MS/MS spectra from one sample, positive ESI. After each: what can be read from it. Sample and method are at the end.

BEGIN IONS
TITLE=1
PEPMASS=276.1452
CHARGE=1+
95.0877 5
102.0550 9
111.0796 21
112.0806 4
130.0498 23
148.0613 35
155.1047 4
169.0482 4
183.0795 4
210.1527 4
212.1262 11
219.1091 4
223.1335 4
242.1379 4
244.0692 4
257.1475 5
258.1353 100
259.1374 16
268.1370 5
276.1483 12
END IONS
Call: Ion C12H22NO6+, likely [M+H]+ of C12H21NO6; structure open. Likely class: Carboxylic acids and derivatives. Elutes at 140 s.
Assigned peaks: m/z 258.1353 C12H20NO5+ loss of H2O; m/z 212.1262 C11H18NO3+ loss of CH2O2 + H2O; m/z 148.0613 C5H10NO4+; m/z 130.0498 C5H8NO3+; m/z 111.0796 C7H11O+; m/z 102.0550 C4H8NO2+
Possible structures for C12H21NO6 [M+H]+ (probability): CCCC(O)CCC(=O)NC(CCC(=O)O)C(=O)O (in silico) 8%; 2-(3-hydroxyheptanoylamino)pentanedioic acid, CCCCC(O)CC(=O)NC(CCC(=O)O)C(=O)O (in silico) 8%; none of these 84%

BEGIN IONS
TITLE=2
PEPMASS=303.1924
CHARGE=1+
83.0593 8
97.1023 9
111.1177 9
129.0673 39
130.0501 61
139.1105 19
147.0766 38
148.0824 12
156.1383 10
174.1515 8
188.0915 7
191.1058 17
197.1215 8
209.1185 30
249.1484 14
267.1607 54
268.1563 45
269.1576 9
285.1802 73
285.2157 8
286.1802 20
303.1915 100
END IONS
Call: Ion C14H27N2O5+, likely [M+H]+ of C14H26N2O5; structure open. Elutes at 189 s.
Assigned peaks: m/z 303.1915 precursor; m/z 285.1802 C14H25N2O4+ loss of H2O; m/z 268.1563 C14H22NO4+ loss of H2O + NH3; m/z 209.1185 C12H17O3+ loss of C2H10N2O2; m/z 191.1058 C12H15O2+; m/z 188.0915 C8H14NO4+; m/z 156.1383 C9H18NO+; m/z 147.0766 C5H11N2O3+; m/z 139.1105 C9H15O+; m/z 130.0501 C5H8NO3+; m/z 129.0673 C5H9N2O2+; m/z 111.1177 C8H15+; m/z 97.1023 C7H13+; m/z 83.0593 C4H7N2+

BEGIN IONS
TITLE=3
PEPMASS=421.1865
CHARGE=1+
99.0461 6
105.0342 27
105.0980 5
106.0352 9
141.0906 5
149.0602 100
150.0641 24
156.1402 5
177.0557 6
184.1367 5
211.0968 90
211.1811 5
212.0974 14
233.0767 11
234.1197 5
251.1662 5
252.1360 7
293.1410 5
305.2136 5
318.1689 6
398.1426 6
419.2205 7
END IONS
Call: The ion is C22H29O8+. Likely class: Benzene and substituted derivatives. Elutes at 198 s.
Assigned peaks: m/z 305.2136 C19H29O3+; m/z 293.1410 C16H21O5+; m/z 251.1662 C15H23O3+; m/z 211.0968 C11H15O4+; m/z 177.0557 C10H9O3+; m/z 149.0602 C9H9O2+; m/z 141.0906 C8H13O2+; m/z 105.0342 C7H5O+

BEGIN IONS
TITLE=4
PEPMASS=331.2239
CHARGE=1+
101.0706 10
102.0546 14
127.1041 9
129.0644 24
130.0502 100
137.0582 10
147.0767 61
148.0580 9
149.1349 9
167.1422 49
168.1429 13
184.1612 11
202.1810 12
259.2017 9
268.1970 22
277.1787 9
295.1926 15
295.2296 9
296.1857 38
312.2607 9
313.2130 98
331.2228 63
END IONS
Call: Ion C16H31N2O5+, likely [M+H]+ of C16H30N2O5; structure open. Elutes at 240 s.
Assigned peaks: m/z 331.2228 precursor; m/z 313.2130 C16H29N2O4+ loss of H2O; m/z 296.1857 C16H26NO4+ loss of H2O + NH3; m/z 277.1787 C12H25N2O5+ loss of C4H6; m/z 259.2017 C13H27N2O3+ loss of C3H4O2; m/z 202.1810 C11H24NO2+; m/z 167.1422 C11H19O+; m/z 147.0767 C5H11N2O3+; m/z 137.0582 C8H9O2+; m/z 130.0502 C5H8NO3+; m/z 129.0644 C5H9N2O2+; m/z 102.0546 C4H8NO2+; m/z 101.0706 C4H9N2O+

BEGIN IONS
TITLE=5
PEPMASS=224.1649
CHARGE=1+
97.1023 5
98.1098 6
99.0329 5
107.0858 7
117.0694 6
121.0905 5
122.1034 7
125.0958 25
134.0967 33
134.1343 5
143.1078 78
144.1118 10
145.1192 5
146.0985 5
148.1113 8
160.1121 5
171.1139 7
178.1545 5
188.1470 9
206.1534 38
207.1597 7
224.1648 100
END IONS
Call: Ion C13H22NO2+, likely [M+H]+ of C13H21NO2; structure open. Elutes at 241 s.
Assigned peaks: m/z 224.1648 precursor; m/z 206.1534 C13H20NO+ loss of H2O; m/z 160.1121 C11H14N+ loss of C2H8O2; m/z 148.1113 C10H14N+ loss of C3H8O2; m/z 143.1078 C8H15O2+ loss of C5H7N; m/z 134.0967 C9H12N+ loss of C4H10O2; m/z 125.0958 C8H13O+ loss of C5H9NO; m/z 117.0694 C9H9+; m/z 107.0858 C8H11+; m/z 97.1023 C7H13+

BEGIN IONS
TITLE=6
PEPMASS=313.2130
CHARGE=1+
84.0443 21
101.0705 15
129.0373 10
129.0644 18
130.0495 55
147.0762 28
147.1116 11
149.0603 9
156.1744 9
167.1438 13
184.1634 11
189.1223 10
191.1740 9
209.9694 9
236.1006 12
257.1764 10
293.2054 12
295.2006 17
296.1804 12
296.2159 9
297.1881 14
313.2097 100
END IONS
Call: Ion C16H29N2O4+, likely [M+H]+ of C16H28N2O4; structure open. Elutes at 262 s.
Assigned peaks: m/z 313.2097 precursor; m/z 295.2006 C16H27N2O3+ loss of H2O; m/z 257.1764 C14H25O4+ loss of C2H4N2; m/z 191.1740 C9H23N2O2+; m/z 189.1223 C8H17N2O3+; m/z 167.1438 C11H19O+; m/z 156.1744 C10H22N+; m/z 149.0603 C9H9O2+; m/z 147.1116 C6H15N2O2+; m/z 147.0762 C5H11N2O3+; m/z 130.0495 C5H8NO3+; m/z 129.0644 C5H9N2O2+; m/z 101.0705 C4H9N2O+; m/z 84.0443 C4H6NO+

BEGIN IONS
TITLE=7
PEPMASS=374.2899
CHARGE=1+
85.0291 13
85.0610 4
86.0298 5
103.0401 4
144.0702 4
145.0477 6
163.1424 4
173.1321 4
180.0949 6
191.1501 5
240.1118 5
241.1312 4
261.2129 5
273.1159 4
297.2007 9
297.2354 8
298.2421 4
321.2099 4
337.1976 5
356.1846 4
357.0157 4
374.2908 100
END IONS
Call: [M+H]+ of CAR 13:0;O, C20H39NO5 (rule-based lipid annotation). Elutes at 269 s.
Assigned peaks: m/z 374.2908 precursor; m/z 173.1321 C13H17+; m/z 145.0477 C6H9O4+; m/z 103.0401 C4H7O3+; m/z 85.0291 C4H5O2+

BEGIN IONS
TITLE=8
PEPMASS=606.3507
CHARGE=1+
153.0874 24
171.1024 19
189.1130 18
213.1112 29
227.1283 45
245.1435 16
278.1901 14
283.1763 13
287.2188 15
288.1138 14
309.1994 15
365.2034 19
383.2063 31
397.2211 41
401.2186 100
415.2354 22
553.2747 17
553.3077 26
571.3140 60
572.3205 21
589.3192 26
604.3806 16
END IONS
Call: The ion is C29H52NO12+. Elutes at 303 s.
Assigned peaks: m/z 589.3192 C29H49O12+ loss of NH3; m/z 571.3140 C29H47O11+ loss of H2O + NH3; m/z 415.2354 C21H35O8+; m/z 401.2186 C20H33O8+; m/z 397.2211 C21H33O7+; m/z 383.2063 C20H31O7+; m/z 287.2188 C16H31O4+; m/z 283.1763 C12H27O7+; m/z 278.1901 C20H24N+; m/z 227.1283 C12H19O4+; m/z 213.1112 C11H17O4+; m/z 189.1130 C9H17O4+; m/z 171.1024 C9H15O3+

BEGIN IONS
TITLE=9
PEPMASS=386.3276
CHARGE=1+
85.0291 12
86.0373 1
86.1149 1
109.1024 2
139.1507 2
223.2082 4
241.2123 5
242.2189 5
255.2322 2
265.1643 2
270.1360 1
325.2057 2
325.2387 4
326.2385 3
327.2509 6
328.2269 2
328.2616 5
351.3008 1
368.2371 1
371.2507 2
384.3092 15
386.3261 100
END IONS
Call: Lipid: CAR 15:0 (C22H43NO4, [M+H]+). Elutes at 341 s.
Assigned peaks: m/z 386.3261 precursor; m/z 327.2509 C19H35O4+ loss of C3H9N; m/z 255.2322 C16H31O2+; m/z 223.2082 C15H27O+; m/z 109.1024 C8H13+; m/z 85.0291 C4H5O2+

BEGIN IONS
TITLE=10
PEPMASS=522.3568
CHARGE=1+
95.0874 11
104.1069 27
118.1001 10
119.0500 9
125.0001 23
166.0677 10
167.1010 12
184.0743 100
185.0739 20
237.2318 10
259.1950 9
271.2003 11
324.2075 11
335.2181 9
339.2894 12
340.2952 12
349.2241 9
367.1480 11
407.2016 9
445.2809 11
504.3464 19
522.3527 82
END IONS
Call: Lipid: LPC 18:1 (C26H52NO7P, [M+H]+). Elutes at 364 s.
Assigned peaks: m/z 522.3527 precursor; m/z 504.3464 C26H51NO6P+ loss of H2O; m/z 339.2894 C21H39O3+; m/z 125.0001 C2H6O4P+; m/z 119.0500 C8H7O+; m/z 104.1069 C5H14NO+; m/z 95.0874 C7H11+

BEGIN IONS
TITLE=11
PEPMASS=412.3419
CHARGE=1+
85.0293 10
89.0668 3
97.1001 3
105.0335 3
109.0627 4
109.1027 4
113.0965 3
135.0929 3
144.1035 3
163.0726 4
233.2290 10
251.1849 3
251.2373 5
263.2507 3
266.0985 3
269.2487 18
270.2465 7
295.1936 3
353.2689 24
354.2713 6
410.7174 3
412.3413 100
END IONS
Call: Lipid: CAR 17:1 (C24H45NO4, [M+H]+). Elutes at 365 s.
Assigned peaks: m/z 412.3413 precursor; m/z 353.2689 C21H37O4+ loss of C3H9N; m/z 269.2487 C17H33O2+; m/z 251.2373 C17H31O+; m/z 233.2290 C17H29+; m/z 144.1035 C7H14NO2+; m/z 113.0965 C7H13O+; m/z 109.1027 C8H13+; m/z 105.0335 C7H5O+; m/z 97.1001 C7H13+; m/z 85.0293 C4H5O2+

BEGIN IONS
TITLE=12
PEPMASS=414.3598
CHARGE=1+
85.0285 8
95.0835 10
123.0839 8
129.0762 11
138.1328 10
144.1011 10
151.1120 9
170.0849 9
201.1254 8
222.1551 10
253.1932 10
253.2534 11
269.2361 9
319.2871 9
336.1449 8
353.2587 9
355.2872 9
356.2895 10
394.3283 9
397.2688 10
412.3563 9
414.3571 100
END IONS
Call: Level 3: CAR 17:0 | C24H47NO4 | [M+H]+. Branching and the place of the chain on the backbone are not determined. Elutes at 379 s.
Assigned peaks: m/z 414.3571 precursor; m/z 355.2872 C21H39O4+ loss of C3H9N; m/z 253.2534 C17H33O+; m/z 201.1254 C14H17O+; m/z 151.1120 C10H15O+; m/z 144.1011 C7H14NO2+; m/z 85.0285 C4H5O2+

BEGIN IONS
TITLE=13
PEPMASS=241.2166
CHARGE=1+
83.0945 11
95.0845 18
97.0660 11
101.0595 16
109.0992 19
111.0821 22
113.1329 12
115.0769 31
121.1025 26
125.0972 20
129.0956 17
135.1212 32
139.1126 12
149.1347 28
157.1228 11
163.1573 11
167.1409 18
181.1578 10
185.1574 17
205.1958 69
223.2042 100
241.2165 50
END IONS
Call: The ion is C15H29O2+. Elutes at 413 s.
Assigned peaks: m/z 241.2165 precursor; m/z 223.2042 C15H27O+ loss of H2O; m/z 205.1958 C15H25+ loss of 2 H2O; m/z 181.1578 C12H21O+ loss of C3H8O; m/z 157.1228 C9H17O2+ loss of C6H12; m/z 139.1126 C9H15O+; m/z 125.0972 C8H13O+; m/z 121.1025 C9H13+; m/z 115.0769 C6H11O2+; m/z 113.1329 C8H17+; m/z 111.0821 C7H11O+; m/z 101.0595 C5H9O2+; m/z 97.0660 C6H9O+; m/z 95.0845 C7H11+

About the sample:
Organism or sample type: Homo sapiens
Mass spectrometer: maXis
Time: Week 11
Clinical group: healthy
Method: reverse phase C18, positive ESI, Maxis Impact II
Material: skin swab, armpit
Study: Lululemon clothes study
Keywords: clothes, beauty
